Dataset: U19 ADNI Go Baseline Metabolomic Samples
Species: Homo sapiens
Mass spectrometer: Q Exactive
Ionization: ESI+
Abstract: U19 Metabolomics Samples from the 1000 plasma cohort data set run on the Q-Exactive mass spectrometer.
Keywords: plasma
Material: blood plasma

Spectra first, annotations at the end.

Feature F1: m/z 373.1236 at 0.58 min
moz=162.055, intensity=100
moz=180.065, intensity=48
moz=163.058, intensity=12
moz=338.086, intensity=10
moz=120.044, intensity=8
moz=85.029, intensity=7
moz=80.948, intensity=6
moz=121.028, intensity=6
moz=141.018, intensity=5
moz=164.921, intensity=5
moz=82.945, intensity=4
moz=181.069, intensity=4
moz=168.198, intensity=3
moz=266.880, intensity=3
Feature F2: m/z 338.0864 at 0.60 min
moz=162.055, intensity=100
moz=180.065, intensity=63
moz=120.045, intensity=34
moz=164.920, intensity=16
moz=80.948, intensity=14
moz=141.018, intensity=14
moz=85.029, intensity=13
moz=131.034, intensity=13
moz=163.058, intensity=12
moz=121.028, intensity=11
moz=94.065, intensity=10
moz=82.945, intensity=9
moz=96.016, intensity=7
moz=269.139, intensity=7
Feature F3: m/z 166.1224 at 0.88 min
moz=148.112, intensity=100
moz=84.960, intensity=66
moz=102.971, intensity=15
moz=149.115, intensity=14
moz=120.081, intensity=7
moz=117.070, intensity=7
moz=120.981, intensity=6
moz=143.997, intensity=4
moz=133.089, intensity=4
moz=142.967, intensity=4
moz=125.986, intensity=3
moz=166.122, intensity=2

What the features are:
F1 (373.1236): Ion C15H21N2O9+, likely [M+NH4]+ of C15H17NO9; structure open.
Possible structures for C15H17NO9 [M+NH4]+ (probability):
- CC(=O)Nc1ccc(C(=O)OC2OC(C(=O)O)C(O)C(O)C2O)cc1 (in silico): 14%
- something else: 86%
Peaks:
- 85.029: C4H5O2+
- 120.044: C7H6NO+
- 121.028: C7H5O2+
- 141.018: C6H5O4+
- 162.055: C9H8NO2+
- 180.065: C9H10NO3+
F2 (338.0864): The ion is C15H16NO8+.
Peaks:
- 85.029: C4H5O2+
- 94.065: C6H8N+
- 120.045: C7H6NO+
- 121.028: C7H5O2+
- 131.034: C5H7O4+
- 141.018: C6H5O4+
- 162.055: C9H8NO2+
- 180.065: C9H10NO3+
F3 (166.1224): The ion is C10H16NO+. Likely class: Benzene and substituted derivatives.
Peaks:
- 117.070: C9H9+ loss of CH7NO
- 120.081: C8H10N+ loss of C2H6O
- 148.112: C10H14N+ loss of H2O
- 166.122: precursor
